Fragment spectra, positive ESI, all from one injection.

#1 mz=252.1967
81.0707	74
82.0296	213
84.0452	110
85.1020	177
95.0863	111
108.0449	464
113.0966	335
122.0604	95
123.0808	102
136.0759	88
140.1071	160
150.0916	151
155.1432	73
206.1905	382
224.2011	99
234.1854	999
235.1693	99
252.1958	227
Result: The ion is C15H26NO2+. Confidence 0.99. RT = 55.9 min.
Annotated peaks: 81.0707 C6H9+ loss of C9H17NO2; 82.0296 C4H4NO+ loss of C11H22O; 84.0452 C4H6NO+ loss of C11H20O; 85.1020 C6H13+ loss of C9H13NO2; 95.0863 C7H11+ loss of C8H15NO2; 108.0449 C6H6NO+ loss of C9H20O; 113.0966 C7H13O+ loss of C8H13NO; 122.0604 C7H8NO+ loss of C8H18O; 123.0808 C8H11O+ loss of C7H15NO; 136.0759 C8H10NO+ loss of C7H16O; 140.1071 C8H14NO+ loss of C7H12O; 150.0916 C9H12NO+ loss of C6H14O; 155.1432 C10H19O+ loss of C5H7NO; 206.1905 C14H24N+ loss of CH2O2; 224.2011 C14H26NO+ loss of CO; 234.1854 C15H24NO+ loss of H2O; 235.1693 C15H23O2+ loss of NH3; 252.1958 precursor

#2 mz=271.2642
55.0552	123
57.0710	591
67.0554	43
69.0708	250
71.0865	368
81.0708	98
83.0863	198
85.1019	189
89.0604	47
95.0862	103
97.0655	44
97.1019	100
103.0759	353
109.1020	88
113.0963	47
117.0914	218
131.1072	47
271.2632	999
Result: Ion C17H35O2+, likely [M+H]+ of C17H34O2; structure open. Likely class: Fatty Acyls. Confidence 0.99. RT = 55.9 min.
Ranked candidates for C17H34O2 [M+H]+: Methyl hexadecanoate, CCCCCCCCCCCCCCCC(=O)OC 0.38; other 0.62
Annotated peaks: 55.0552 C4H7+; 57.0710 C4H9+; 67.0554 C5H7+; 69.0708 C5H9+; 71.0865 C5H11+; 81.0708 C6H9+ loss of C11H26O2; 83.0863 C6H11+ loss of C11H24O2; 85.1019 C6H13+ loss of C11H22O2; 95.0862 C7H11+ loss of C10H24O2; 97.0655 C6H9O+ loss of C11H26O; 97.1019 C7H13+ loss of C10H22O2; 103.0759 C5H11O2+ loss of C12H24; 109.1020 C8H13+ loss of C9H22O2; 113.0963 C7H13O+ loss of C10H22O; 117.0914 C6H13O2+ loss of C11H22; 131.1072 C7H15O2+ loss of C10H20; 271.2632 precursor

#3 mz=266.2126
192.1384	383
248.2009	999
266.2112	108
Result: Ion C16H28NO2+, likely [M+H]+ of C16H27NO2; structure open. Confidence 0.98. RT = 55.9 min.
Annotated peaks: 192.1384 C12H18NO+ loss of C4H10O; 248.2009 C16H26NO+ loss of H2O; 266.2112 precursor

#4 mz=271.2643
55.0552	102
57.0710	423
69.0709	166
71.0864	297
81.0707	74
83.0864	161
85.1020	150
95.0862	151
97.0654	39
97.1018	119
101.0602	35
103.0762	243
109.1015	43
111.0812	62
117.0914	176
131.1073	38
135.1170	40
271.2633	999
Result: Ion C17H35O2+, likely [M+H]+ of C17H34O2; structure open. Likely class: Fatty Acyls. Confidence 0.98. RT = 55.9 min.
Ranked candidates for C17H34O2 [M+H]+: Methyl hexadecanoate, CCCCCCCCCCCCCCCC(=O)OC 0.38; other 0.62
Annotated peaks: 55.0552 C4H7+; 57.0710 C4H9+; 69.0709 C5H9+; 71.0864 C5H11+; 81.0707 C6H9+ loss of C11H26O2; 83.0864 C6H11+ loss of C11H24O2; 85.1020 C6H13+ loss of C11H22O2; 95.0862 C7H11+ loss of C10H24O2; 97.0654 C6H9O+ loss of C11H26O; 97.1018 C7H13+ loss of C10H22O2; 101.0602 C5H9O2+ loss of C12H26; 103.0762 C5H11O2+ loss of C12H24; 109.1015 C8H13+ loss of C9H22O2; 111.0812 C7H11O+ loss of C10H24O; 117.0914 C6H13O2+ loss of C11H22; 131.1073 C7H15O2+ loss of C10H20; 135.1170 C10H15+ loss of C7H20O2; 271.2633 precursor

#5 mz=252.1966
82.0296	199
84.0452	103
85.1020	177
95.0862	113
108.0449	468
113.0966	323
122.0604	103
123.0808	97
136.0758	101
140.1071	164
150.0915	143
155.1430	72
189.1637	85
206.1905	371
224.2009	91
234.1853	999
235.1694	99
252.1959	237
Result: The ion is C15H26NO2+. Confidence 0.99. RT = 55.9 min.
Annotated peaks: 82.0296 C4H4NO+ loss of C11H22O; 84.0452 C4H6NO+ loss of C11H20O; 85.1020 C6H13+ loss of C9H13NO2; 95.0862 C7H11+ loss of C8H15NO2; 108.0449 C6H6NO+ loss of C9H20O; 113.0966 C7H13O+ loss of C8H13NO; 122.0604 C7H8NO+ loss of C8H18O; 123.0808 C8H11O+ loss of C7H15NO; 136.0758 C8H10NO+ loss of C7H16O; 140.1071 C8H14NO+ loss of C7H12O; 150.0915 C9H12NO+ loss of C6H14O; 155.1430 C10H19O+ loss of C5H7NO; 189.1637 C14H21+ loss of CH5NO2; 206.1905 C14H24N+ loss of CH2O2; 224.2009 C14H26NO+ loss of CO; 234.1853 C15H24NO+ loss of H2O; 235.1694 C15H23O2+ loss of NH3; 252.1959 precursor

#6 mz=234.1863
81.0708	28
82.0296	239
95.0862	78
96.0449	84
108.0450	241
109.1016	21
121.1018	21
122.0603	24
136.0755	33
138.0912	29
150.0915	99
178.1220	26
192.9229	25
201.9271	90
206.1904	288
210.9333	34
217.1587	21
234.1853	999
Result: The ion is C15H24NO+. Confidence 1.00. RT = 56.0 min.
Annotated peaks: 81.0708 C6H9+ loss of C9H15NO; 82.0296 C4H4NO+ loss of C11H20; 95.0862 C7H11+ loss of C8H13NO; 96.0449 C5H6NO+ loss of C10H18; 108.0450 C6H6NO+ loss of C9H18; 109.1016 C8H13+ loss of C7H11NO; 121.1018 C9H13+ loss of C6H11NO; 122.0603 C7H8NO+ loss of C8H16; 136.0755 C8H10NO+ loss of C7H14; 138.0912 C8H12NO+ loss of C7H12; 150.0915 C9H12NO+ loss of C6H12; 206.1904 C14H24N+ loss of CO; 217.1587 C15H21O+ loss of NH3; 234.1853 precursor

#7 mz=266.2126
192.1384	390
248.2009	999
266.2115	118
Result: Ion C16H28NO2+, likely [M+H]+ of C16H27NO2; structure open. Confidence 0.98. RT = 55.9 min.
Annotated peaks: 192.1384 C12H18NO+ loss of C4H10O; 248.2009 C16H26NO+ loss of H2O; 266.2115 precursor

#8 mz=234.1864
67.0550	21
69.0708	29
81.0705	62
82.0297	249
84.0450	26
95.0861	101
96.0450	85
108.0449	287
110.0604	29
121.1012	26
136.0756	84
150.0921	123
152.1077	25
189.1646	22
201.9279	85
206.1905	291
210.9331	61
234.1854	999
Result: The ion is C15H24NO+. Confidence 1.00. RT = 55.9 min.
Annotated peaks: 67.0550 C5H7+ loss of C10H17NO; 69.0708 C5H9+ loss of C10H15NO; 81.0705 C6H9+ loss of C9H15NO; 82.0297 C4H4NO+ loss of C11H20; 84.0450 C4H6NO+ loss of C11H18; 95.0861 C7H11+ loss of C8H13NO; 96.0450 C5H6NO+ loss of C10H18; 108.0449 C6H6NO+ loss of C9H18; 110.0604 C6H8NO+ loss of C9H16; 121.1012 C9H13+ loss of C6H11NO; 136.0756 C8H10NO+ loss of C7H14; 150.0921 C9H12NO+ loss of C6H12; 152.1077 C9H14NO+ loss of C6H10; 189.1646 C14H21+ loss of CH3NO; 206.1905 C14H24N+ loss of CO; 234.1854 precursor

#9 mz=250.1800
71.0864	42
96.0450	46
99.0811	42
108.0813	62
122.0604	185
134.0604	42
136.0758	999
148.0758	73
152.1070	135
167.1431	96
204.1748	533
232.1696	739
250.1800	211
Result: The ion is C15H24NO2+. Confidence 0.99. RT = 55.9 min.
Annotated peaks: 71.0864 C5H11+ loss of C10H13NO2; 96.0450 C5H6NO+ loss of C10H18O; 99.0811 C6H11O+ loss of C9H13NO; 108.0813 C7H10N+ loss of C8H14O2; 122.0604 C7H8NO+ loss of C8H16O; 134.0604 C8H8NO+ loss of C7H16O; 136.0758 C8H10NO+ loss of C7H14O; 148.0758 C9H10NO+ loss of C6H14O; 152.1070 C9H14NO+ loss of C6H10O; 167.1431 C11H19O+ loss of C4H5NO; 204.1748 C14H22N+ loss of CH2O2; 232.1696 C15H22NO+ loss of H2O; 250.1800 precursor

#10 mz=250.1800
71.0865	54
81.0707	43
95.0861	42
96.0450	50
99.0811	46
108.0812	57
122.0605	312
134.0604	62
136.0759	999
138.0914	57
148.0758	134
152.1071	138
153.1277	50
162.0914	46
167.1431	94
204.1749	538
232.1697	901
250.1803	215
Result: The ion is C15H24NO2+. Confidence 0.99. RT = 56.0 min.
Annotated peaks: 71.0865 C5H11+ loss of C10H13NO2; 81.0707 C6H9+ loss of C9H15NO2; 95.0861 C7H11+ loss of C8H13NO2; 96.0450 C5H6NO+ loss of C10H18O; 99.0811 C6H11O+ loss of C9H13NO; 108.0812 C7H10N+ loss of C8H14O2; 122.0605 C7H8NO+ loss of C8H16O; 134.0604 C8H8NO+ loss of C7H16O; 136.0759 C8H10NO+ loss of C7H14O; 138.0914 C8H12NO+ loss of C7H12O; 148.0758 C9H10NO+ loss of C6H14O; 152.1071 C9H14NO+ loss of C6H10O; 153.1277 C10H17O+ loss of C5H7NO; 162.0914 C10H12NO+ loss of C5H12O; 167.1431 C11H19O+ loss of C4H5NO; 204.1749 C14H22N+ loss of CH2O2; 232.1697 C15H22NO+ loss of H2O; 250.1803 precursor

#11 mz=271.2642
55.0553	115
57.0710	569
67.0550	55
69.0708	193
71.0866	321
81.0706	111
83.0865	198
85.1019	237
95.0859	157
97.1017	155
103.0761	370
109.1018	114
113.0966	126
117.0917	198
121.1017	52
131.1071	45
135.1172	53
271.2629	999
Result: Ion C17H35O2+, likely [M+H]+ of C17H34O2; structure open. Likely class: Fatty Acyls. Confidence 0.98. RT = 55.9 min.
Ranked candidates for C17H34O2 [M+H]+: Methyl hexadecanoate, CCCCCCCCCCCCCCCC(=O)OC 0.38; other 0.62
Annotated peaks: 55.0553 C4H7+; 57.0710 C4H9+; 67.0550 C5H7+; 69.0708 C5H9+; 71.0866 C5H11+; 81.0706 C6H9+ loss of C11H26O2; 83.0865 C6H11+ loss of C11H24O2; 85.1019 C6H13+ loss of C11H22O2; 95.0859 C7H11+ loss of C10H24O2; 97.1017 C7H13+ loss of C10H22O2; 103.0761 C5H11O2+ loss of C12H24; 109.1018 C8H13+ loss of C9H22O2; 113.0966 C7H13O+ loss of C10H22O; 117.0917 C6H13O2+ loss of C11H22; 121.1017 C9H13+ loss of C8H22O2; 131.1071 C7H15O2+ loss of C10H20; 135.1172 C10H15+ loss of C7H20O2; 271.2629 precursor

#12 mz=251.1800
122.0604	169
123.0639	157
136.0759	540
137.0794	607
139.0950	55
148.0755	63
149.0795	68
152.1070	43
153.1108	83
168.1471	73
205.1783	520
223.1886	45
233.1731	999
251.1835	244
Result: No annotation. RT = 56.0 min

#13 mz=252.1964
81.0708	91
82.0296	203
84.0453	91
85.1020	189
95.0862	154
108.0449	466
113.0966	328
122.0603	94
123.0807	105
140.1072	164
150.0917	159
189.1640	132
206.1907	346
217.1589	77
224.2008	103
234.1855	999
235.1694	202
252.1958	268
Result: The ion is C15H26NO2+. Confidence 0.99. RT = 56.0 min.
Annotated peaks: 81.0708 C6H9+ loss of C9H17NO2; 82.0296 C4H4NO+ loss of C11H22O; 84.0453 C4H6NO+ loss of C11H20O; 85.1020 C6H13+ loss of C9H13NO2; 95.0862 C7H11+ loss of C8H15NO2; 108.0449 C6H6NO+ loss of C9H20O; 113.0966 C7H13O+ loss of C8H13NO; 122.0603 C7H8NO+ loss of C8H18O; 123.0807 C8H11O+ loss of C7H15NO; 140.1072 C8H14NO+ loss of C7H12O; 150.0917 C9H12NO+ loss of C6H14O; 189.1640 C14H21+ loss of CH5NO2; 206.1907 C14H24N+ loss of CH2O2; 217.1589 C15H21O+ loss of H2O + NH3; 224.2008 C14H26NO+ loss of CO; 234.1855 C15H24NO+ loss of H2O; 235.1694 C15H23O2+ loss of NH3; 252.1958 precursor

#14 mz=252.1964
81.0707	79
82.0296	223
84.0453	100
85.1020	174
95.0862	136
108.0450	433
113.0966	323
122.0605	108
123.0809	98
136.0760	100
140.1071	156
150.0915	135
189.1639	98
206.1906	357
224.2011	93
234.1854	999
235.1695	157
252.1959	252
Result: The ion is C15H26NO2+. Confidence 0.99. RT = 56.0 min.
Annotated peaks: 81.0707 C6H9+ loss of C9H17NO2; 82.0296 C4H4NO+ loss of C11H22O; 84.0453 C4H6NO+ loss of C11H20O; 85.1020 C6H13+ loss of C9H13NO2; 95.0862 C7H11+ loss of C8H15NO2; 108.0450 C6H6NO+ loss of C9H20O; 113.0966 C7H13O+ loss of C8H13NO; 122.0605 C7H8NO+ loss of C8H18O; 123.0809 C8H11O+ loss of C7H15NO; 136.0760 C8H10NO+ loss of C7H16O; 140.1071 C8H14NO+ loss of C7H12O; 150.0915 C9H12NO+ loss of C6H14O; 189.1639 C14H21+ loss of CH5NO2; 206.1906 C14H24N+ loss of CH2O2; 224.2011 C14H26NO+ loss of CO; 234.1854 C15H24NO+ loss of H2O; 235.1695 C15H23O2+ loss of NH3; 252.1959 precursor

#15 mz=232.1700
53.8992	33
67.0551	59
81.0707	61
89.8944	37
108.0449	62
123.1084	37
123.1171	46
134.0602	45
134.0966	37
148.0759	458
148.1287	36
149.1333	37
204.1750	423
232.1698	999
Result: The ion is C15H22NO+. Confidence 1.00. RT = 56.0 min.
Annotated peaks: 67.0551 C5H7+ loss of C10H15NO; 81.0707 C6H9+ loss of C9H13NO; 108.0449 C6H6NO+ loss of C9H16; 123.1171 C9H15+ loss of C6H7NO; 134.0602 C8H8NO+ loss of C7H14; 134.0966 C9H12N+ loss of C6H10O; 148.0759 C9H10NO+ loss of C6H12; 149.1333 C11H17+ loss of C4H5NO; 204.1750 C14H22N+ loss of CO; 232.1698 precursor

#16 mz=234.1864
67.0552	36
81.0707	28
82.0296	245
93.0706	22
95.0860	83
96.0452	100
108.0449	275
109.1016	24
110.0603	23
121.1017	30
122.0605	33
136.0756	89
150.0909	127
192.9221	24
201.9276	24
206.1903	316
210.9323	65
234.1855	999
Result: The ion is C15H24NO+. Confidence 1.00. RT = 55.9 min.
Annotated peaks: 67.0552 C5H7+ loss of C10H17NO; 81.0707 C6H9+ loss of C9H15NO; 82.0296 C4H4NO+ loss of C11H20; 93.0706 C7H9+ loss of C8H15NO; 95.0860 C7H11+ loss of C8H13NO; 96.0452 C5H6NO+ loss of C10H18; 108.0449 C6H6NO+ loss of C9H18; 109.1016 C8H13+ loss of C7H11NO; 110.0603 C6H8NO+ loss of C9H16; 121.1017 C9H13+ loss of C6H11NO; 122.0605 C7H8NO+ loss of C8H16; 136.0756 C8H10NO+ loss of C7H14; 150.0909 C9H12NO+ loss of C6H12; 206.1903 C14H24N+ loss of CO; 234.1855 precursor

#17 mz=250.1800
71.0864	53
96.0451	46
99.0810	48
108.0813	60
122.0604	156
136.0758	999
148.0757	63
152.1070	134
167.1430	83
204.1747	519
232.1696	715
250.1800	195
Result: Ion C15H24NO2+, likely [M+H]+ of C15H23NO2; structure open. Confidence 0.95. RT = 55.9 min.
Annotated peaks: 71.0864 C5H11+ loss of C10H13NO2; 96.0451 C5H6NO+ loss of C10H18O; 99.0810 C6H11O+ loss of C9H13NO; 108.0813 C7H10N+ loss of C8H14O2; 122.0604 C7H8NO+ loss of C8H16O; 136.0758 C8H10NO+ loss of C7H14O; 148.0757 C9H10NO+ loss of C6H14O; 152.1070 C9H14NO+ loss of C6H10O; 167.1430 C11H19O+ loss of C4H5NO; 204.1747 C14H22N+ loss of CH2O2; 232.1696 C15H22NO+ loss of H2O; 250.1800 precursor

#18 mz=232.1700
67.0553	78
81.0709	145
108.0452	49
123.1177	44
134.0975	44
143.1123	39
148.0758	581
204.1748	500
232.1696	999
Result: The ion is C15H22NO+. Confidence 1.00. RT = 56.0 min.
Annotated peaks: 67.0553 C5H7+ loss of C10H15NO; 81.0709 C6H9+ loss of C9H13NO; 108.0452 C6H6NO+ loss of C9H16; 123.1177 C9H15+ loss of C6H7NO; 134.0975 C9H12N+ loss of C6H10O; 148.0758 C9H10NO+ loss of C6H12; 204.1748 C14H22N+ loss of CO; 232.1696 precursor

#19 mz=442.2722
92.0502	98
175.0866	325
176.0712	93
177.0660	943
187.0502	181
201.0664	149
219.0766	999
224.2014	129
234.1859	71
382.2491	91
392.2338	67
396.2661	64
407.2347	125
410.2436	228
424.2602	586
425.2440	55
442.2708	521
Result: Ion formula probably C25H36N3O4+. Confidence 0.81. RT = 56.0 min.
Annotated peaks: 92.0502 C6H6N+; 175.0866 C10H11N2O+; 176.0712 C10H10NO2+; 177.0660 C9H9N2O2+; 187.0502 C10H7N2O2+; 201.0664 C11H9N2O2+; 219.0766 C11H11N2O3+; 224.2014 C14H26NO+; 234.1859 C15H24NO+; 382.2491 C23H32N3O2+ loss of C2H4O2; 392.2338 C24H30N3O2+ loss of CH6O2; 396.2661 C24H34N3O2+ loss of CH2O2; 407.2347 C25H31N2O3+ loss of H2O + NH3; 410.2436 C24H32N3O3+ loss of CH4O; 424.2602 C25H34N3O3+ loss of H2O; 425.2440 C25H33N2O4+ loss of NH3; 442.2708 precursor

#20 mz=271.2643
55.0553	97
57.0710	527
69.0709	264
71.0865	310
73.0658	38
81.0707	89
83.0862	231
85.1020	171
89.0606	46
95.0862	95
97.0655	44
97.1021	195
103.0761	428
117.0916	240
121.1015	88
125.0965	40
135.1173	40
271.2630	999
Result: Ion C17H35O2+, likely [M+H]+ of C17H34O2; structure open. Likely class: Fatty Acyls. Confidence 0.98. RT = 56.0 min.
Ranked candidates for C17H34O2 [M+H]+: Methyl hexadecanoate, CCCCCCCCCCCCCCCC(=O)OC 0.38; other 0.62
Annotated peaks: 55.0553 C4H7+; 57.0710 C4H9+; 69.0709 C5H9+; 71.0865 C5H11+; 73.0658 C4H9O+ loss of C13H26O; 81.0707 C6H9+ loss of C11H26O2; 83.0862 C6H11+ loss of C11H24O2; 85.1020 C6H13+ loss of C11H22O2; 95.0862 C7H11+ loss of C10H24O2; 97.0655 C6H9O+ loss of C11H26O; 97.1021 C7H13+ loss of C10H22O2; 103.0761 C5H11O2+ loss of C12H24; 117.0916 C6H13O2+ loss of C11H22; 121.1015 C9H13+ loss of C8H22O2; 125.0965 C8H13O+ loss of C9H22O; 135.1173 C10H15+ loss of C7H20O2; 271.2630 precursor

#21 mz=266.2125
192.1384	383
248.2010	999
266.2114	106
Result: Ion C16H28NO2+, likely [M+H]+ of C16H27NO2; structure open. Confidence 0.98. RT = 56.0 min.
Annotated peaks: 192.1384 C12H18NO+ loss of C4H10O; 248.2010 C16H26NO+ loss of H2O; 266.2114 precursor

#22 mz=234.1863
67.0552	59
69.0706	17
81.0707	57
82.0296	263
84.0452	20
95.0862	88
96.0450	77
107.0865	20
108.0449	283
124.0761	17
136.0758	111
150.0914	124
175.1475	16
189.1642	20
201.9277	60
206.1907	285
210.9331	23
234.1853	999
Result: The ion is C15H24NO+. Confidence 1.00. RT = 55.9 min.
Annotated peaks: 67.0552 C5H7+ loss of C10H17NO; 69.0706 C5H9+ loss of C10H15NO; 81.0707 C6H9+ loss of C9H15NO; 82.0296 C4H4NO+ loss of C11H20; 84.0452 C4H6NO+ loss of C11H18; 95.0862 C7H11+ loss of C8H13NO; 96.0450 C5H6NO+ loss of C10H18; 107.0865 C8H11+ loss of C7H13NO; 108.0449 C6H6NO+ loss of C9H18; 124.0761 C7H10NO+ loss of C8H14; 136.0758 C8H10NO+ loss of C7H14; 150.0914 C9H12NO+ loss of C6H12; 189.1642 C14H21+ loss of CH3NO; 206.1907 C14H24N+ loss of CO; 234.1853 precursor

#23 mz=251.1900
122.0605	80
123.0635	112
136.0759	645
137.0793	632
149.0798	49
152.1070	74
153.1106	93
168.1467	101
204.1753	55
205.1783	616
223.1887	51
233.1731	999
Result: No annotation. RT = 55.9 min

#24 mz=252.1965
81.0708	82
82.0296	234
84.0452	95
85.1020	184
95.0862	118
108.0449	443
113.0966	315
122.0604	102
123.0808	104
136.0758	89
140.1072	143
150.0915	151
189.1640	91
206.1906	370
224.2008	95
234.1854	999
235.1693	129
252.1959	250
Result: The ion is C15H26NO2+. Confidence 0.99. RT = 55.9 min.
Annotated peaks: 81.0708 C6H9+ loss of C9H17NO2; 82.0296 C4H4NO+ loss of C11H22O; 84.0452 C4H6NO+ loss of C11H20O; 85.1020 C6H13+ loss of C9H13NO2; 95.0862 C7H11+ loss of C8H15NO2; 108.0449 C6H6NO+ loss of C9H20O; 113.0966 C7H13O+ loss of C8H13NO; 122.0604 C7H8NO+ loss of C8H18O; 123.0808 C8H11O+ loss of C7H15NO; 136.0758 C8H10NO+ loss of C7H16O; 140.1072 C8H14NO+ loss of C7H12O; 150.0915 C9H12NO+ loss of C6H14O; 189.1640 C14H21+ loss of CH5NO2; 206.1906 C14H24N+ loss of CH2O2; 224.2008 C14H26NO+ loss of CO; 234.1854 C15H24NO+ loss of H2O; 235.1693 C15H23O2+ loss of NH3; 252.1959 precursor

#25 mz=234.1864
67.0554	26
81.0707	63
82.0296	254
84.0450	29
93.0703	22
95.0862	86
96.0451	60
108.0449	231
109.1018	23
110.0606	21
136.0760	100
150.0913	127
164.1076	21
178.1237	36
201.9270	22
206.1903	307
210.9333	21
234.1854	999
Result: The ion is C15H24NO+. Confidence 1.00. RT = 56.0 min.
Annotated peaks: 67.0554 C5H7+ loss of C10H17NO; 81.0707 C6H9+ loss of C9H15NO; 82.0296 C4H4NO+ loss of C11H20; 84.0450 C4H6NO+ loss of C11H18; 93.0703 C7H9+ loss of C8H15NO; 95.0862 C7H11+ loss of C8H13NO; 96.0451 C5H6NO+ loss of C10H18; 108.0449 C6H6NO+ loss of C9H18; 109.1018 C8H13+ loss of C7H11NO; 110.0606 C6H8NO+ loss of C9H16; 136.0760 C8H10NO+ loss of C7H14; 150.0913 C9H12NO+ loss of C6H12; 164.1076 C10H14NO+ loss of C5H10; 178.1237 C11H16NO+ loss of C4H8; 206.1903 C14H24N+ loss of CO; 234.1854 precursor

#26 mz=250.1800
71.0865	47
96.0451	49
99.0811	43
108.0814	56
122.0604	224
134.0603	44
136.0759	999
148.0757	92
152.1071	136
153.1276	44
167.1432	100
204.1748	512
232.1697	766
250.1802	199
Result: Ion C15H24NO2+, likely [M+H]+ of C15H23NO2; structure open. Confidence 0.95. RT = 55.9 min.
Annotated peaks: 71.0865 C5H11+ loss of C10H13NO2; 96.0451 C5H6NO+ loss of C10H18O; 99.0811 C6H11O+ loss of C9H13NO; 108.0814 C7H10N+ loss of C8H14O2; 122.0604 C7H8NO+ loss of C8H16O; 134.0603 C8H8NO+ loss of C7H16O; 136.0759 C8H10NO+ loss of C7H14O; 148.0757 C9H10NO+ loss of C6H14O; 152.1071 C9H14NO+ loss of C6H10O; 153.1276 C10H17O+ loss of C5H7NO; 167.1432 C11H19O+ loss of C4H5NO; 204.1748 C14H22N+ loss of CH2O2; 232.1697 C15H22NO+ loss of H2O; 250.1802 precursor

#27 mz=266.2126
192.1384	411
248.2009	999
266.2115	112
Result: Ion C16H28NO2+, likely [M+H]+ of C16H27NO2; structure open. Confidence 0.98. RT = 55.9 min.
Annotated peaks: 192.1384 C12H18NO+ loss of C4H10O; 248.2009 C16H26NO+ loss of H2O; 266.2115 precursor

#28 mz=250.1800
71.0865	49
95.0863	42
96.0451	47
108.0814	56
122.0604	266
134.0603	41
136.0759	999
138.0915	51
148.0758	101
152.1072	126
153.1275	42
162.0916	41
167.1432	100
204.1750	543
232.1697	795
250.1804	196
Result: The ion is C15H24NO2+. Confidence 0.99. RT = 56.0 min.
Annotated peaks: 71.0865 C5H11+ loss of C10H13NO2; 95.0863 C7H11+ loss of C8H13NO2; 96.0451 C5H6NO+ loss of C10H18O; 108.0814 C7H10N+ loss of C8H14O2; 122.0604 C7H8NO+ loss of C8H16O; 134.0603 C8H8NO+ loss of C7H16O; 136.0759 C8H10NO+ loss of C7H14O; 138.0915 C8H12NO+ loss of C7H12O; 148.0758 C9H10NO+ loss of C6H14O; 152.1072 C9H14NO+ loss of C6H10O; 153.1275 C10H17O+ loss of C5H7NO; 162.0916 C10H12NO+ loss of C5H12O; 167.1432 C11H19O+ loss of C4H5NO; 204.1750 C14H22N+ loss of CH2O2; 232.1697 C15H22NO+ loss of H2O; 250.1804 precursor

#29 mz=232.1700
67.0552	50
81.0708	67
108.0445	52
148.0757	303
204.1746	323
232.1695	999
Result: The ion is C15H22NO+. Confidence 1.00. RT = 55.9 min.
Annotated peaks: 67.0552 C5H7+ loss of C10H15NO; 81.0708 C6H9+ loss of C9H13NO; 108.0445 C6H6NO+ loss of C9H16; 148.0757 C9H10NO+ loss of C6H12; 204.1746 C14H22N+ loss of CO; 232.1695 precursor

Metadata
Organism: Streptomyces coelicolor
Mass spectrometer: Diones UltiMate 3000
Study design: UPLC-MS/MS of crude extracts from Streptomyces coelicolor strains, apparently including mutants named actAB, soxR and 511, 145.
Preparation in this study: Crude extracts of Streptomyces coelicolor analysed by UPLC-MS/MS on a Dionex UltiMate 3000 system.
Title: Streptomyces data August 2019
